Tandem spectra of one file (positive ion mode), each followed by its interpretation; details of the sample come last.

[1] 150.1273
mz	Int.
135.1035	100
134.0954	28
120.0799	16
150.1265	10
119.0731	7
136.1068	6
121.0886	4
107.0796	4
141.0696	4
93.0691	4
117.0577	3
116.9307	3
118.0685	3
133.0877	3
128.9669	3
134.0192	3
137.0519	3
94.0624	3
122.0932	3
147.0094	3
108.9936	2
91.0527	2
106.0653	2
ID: The ion is C10H16N+. Elutes at 2.9 min.
Assigned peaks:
- m/z 150.1265 C10H16N+ (precursor)
- m/z 134.0954 C9H12N+ (CH4 lost)
- m/z 120.0799 C8H10N+ (C2H6 lost)

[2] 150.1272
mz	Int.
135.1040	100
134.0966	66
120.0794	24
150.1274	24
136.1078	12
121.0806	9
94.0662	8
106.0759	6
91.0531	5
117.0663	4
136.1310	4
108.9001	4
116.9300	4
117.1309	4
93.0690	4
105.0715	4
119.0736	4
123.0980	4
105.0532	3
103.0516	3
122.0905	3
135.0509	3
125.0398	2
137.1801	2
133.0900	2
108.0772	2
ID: The ion is C10H16N+. Elutes at 3.5 min.
Assigned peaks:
- m/z 150.1274 C10H16N+ (precursor)
- m/z 134.0966 C9H12N+ (CH4 lost)
- m/z 120.0794 C8H10N+ (C2H6 lost)
- m/z 94.0662 C6H8N+ (C4H8 lost)
- m/z 91.0531 C7H7+ (C3H9N lost)

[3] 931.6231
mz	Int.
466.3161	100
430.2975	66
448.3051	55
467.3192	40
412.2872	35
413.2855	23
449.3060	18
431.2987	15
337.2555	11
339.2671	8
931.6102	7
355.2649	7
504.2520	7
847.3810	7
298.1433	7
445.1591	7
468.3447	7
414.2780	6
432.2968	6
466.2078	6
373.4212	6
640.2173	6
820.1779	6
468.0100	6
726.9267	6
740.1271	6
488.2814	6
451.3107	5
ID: The ion is C52H87N2O12+. Class: Steroids and steroid derivatives. Elutes at 4.7 min.
Assigned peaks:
- m/z 504.2520 C34H34NO3+
- m/z 468.3447 C30H46NO3+
- m/z 466.3161 C26H44NO6+
- m/z 466.2078 C23H32NO9+
- m/z 448.3051 C26H42NO5+
- m/z 432.2968 C22H42NO7+
- m/z 430.2975 C26H40NO4+
- m/z 414.2780 C29H36NO+
- m/z 355.2649 C24H35O2+
- m/z 298.1433 C18H20NO3+

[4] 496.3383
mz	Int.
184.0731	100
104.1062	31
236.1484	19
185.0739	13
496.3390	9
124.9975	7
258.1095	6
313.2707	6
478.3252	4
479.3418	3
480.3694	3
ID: The ion is C24H51NO7P+. Class: Glycerophospholipids. Elutes at 6.3 min.
Assigned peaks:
- m/z 496.3390 C24H51NO7P+ (precursor)
- m/z 313.2707 C19H37O3+
- m/z 184.0731 C5H15NO4P+
- m/z 104.1062 C5H14NO+

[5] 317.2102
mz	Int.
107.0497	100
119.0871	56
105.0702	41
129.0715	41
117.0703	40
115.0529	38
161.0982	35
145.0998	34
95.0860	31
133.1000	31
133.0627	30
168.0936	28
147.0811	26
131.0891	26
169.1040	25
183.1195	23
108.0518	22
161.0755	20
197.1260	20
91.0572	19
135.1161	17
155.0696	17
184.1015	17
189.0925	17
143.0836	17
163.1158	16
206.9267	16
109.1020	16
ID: The ion is C20H29O3+. Elutes at 6.5 min.
Assigned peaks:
- m/z 189.0925 C12H13O2+
- m/z 155.0696 C8H11O3+
- m/z 147.0811 C10H11O+
- m/z 145.0998 C11H13+
- m/z 143.0836 C11H11+
- m/z 135.1161 C10H15+
- m/z 133.1000 C10H13+
- m/z 129.0715 C10H9+
- m/z 119.0871 C9H11+
- m/z 117.0703 C9H9+
- m/z 115.0529 C9H7+
- m/z 109.1020 C8H13+
- m/z 107.0497 C7H7O+
- m/z 105.0702 C8H9+
- m/z 95.0860 C7H11+

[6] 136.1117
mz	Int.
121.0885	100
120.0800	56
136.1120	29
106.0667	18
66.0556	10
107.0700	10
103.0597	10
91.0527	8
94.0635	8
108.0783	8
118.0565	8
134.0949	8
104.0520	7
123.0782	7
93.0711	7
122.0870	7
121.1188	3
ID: The ion is C9H14N+. Elutes at 7.9 min.
Assigned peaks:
- m/z 136.1120 C9H14N+ (precursor)
- m/z 120.0800 C8H10N+ (CH4 lost)
- m/z 106.0667 C7H8N+ (C2H6 lost)
- m/z 94.0635 C6H8N+ (C3H6 lost)
- m/z 93.0711 C7H9+ (C2H5N lost)
- m/z 91.0527 C7H7+ (C2H7N lost)

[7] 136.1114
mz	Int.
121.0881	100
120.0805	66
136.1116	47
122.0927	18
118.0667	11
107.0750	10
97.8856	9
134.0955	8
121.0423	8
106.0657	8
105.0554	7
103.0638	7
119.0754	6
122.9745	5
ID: The ion is C9H14N+. Elutes at 8.5 min.
Assigned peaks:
- m/z 136.1116 C9H14N+ (precursor)
- m/z 120.0805 C8H10N+ (CH4 lost)
- m/z 106.0657 C7H8N+ (C2H6 lost)

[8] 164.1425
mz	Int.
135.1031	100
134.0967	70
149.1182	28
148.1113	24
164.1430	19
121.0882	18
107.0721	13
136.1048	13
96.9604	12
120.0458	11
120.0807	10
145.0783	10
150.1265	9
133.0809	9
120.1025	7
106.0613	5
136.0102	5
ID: C11H18N+; most likely C11H17N as [M+H]+. No structure assigned. Elutes at 8.6 min.
Assigned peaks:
- m/z 164.1430 C11H18N+ (precursor)
- m/z 150.1265 C10H16N+ (CH2 lost)
- m/z 148.1113 C10H14N+ (CH4 lost)
- m/z 134.0967 C9H12N+ (C2H6 lost)
- m/z 120.0807 C8H10N+ (C3H8 lost)

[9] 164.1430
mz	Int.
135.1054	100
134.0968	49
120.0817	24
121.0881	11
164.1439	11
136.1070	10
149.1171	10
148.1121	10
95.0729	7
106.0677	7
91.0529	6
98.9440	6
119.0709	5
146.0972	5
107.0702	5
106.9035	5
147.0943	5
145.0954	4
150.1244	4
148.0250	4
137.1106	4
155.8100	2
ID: C11H18N+; most likely C11H17N as [M+H]+. No structure assigned. Class: Pyridines and derivatives. Elutes at 9.1 min.
Assigned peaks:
- m/z 164.1439 C11H18N+ (precursor)
- m/z 148.1121 C10H14N+ (CH4 lost)
- m/z 134.0968 C9H12N+ (C2H6 lost)
- m/z 120.0817 C8H10N+ (C3H8 lost)
- m/z 91.0529 C7H7+ (C4H11N lost)

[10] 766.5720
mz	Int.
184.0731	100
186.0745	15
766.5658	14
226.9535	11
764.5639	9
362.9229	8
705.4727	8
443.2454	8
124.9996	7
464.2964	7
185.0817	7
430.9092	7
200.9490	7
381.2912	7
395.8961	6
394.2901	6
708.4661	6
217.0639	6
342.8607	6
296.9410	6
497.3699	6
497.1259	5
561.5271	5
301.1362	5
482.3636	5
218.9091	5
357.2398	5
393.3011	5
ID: The ion is C44H81NO7P+. Elutes at 9.6 min.
Assigned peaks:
- m/z 561.5271 C37H69O3+
- m/z 482.3636 C24H53NO6P+
- m/z 393.3011 C24H41O4+
- m/z 186.0745 C8H12NO4+
- m/z 185.0817 C9H13O4+
- m/z 184.0731 C5H15NO4P+
- m/z 124.9996 C2H6O4P+

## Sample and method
Source: Acropora yongei
Instrument: maXis
Extract: 70% methanol
Material: coral tissue extract
Method: C18 UPLC, positive ESI, maXis Q-TOF
Data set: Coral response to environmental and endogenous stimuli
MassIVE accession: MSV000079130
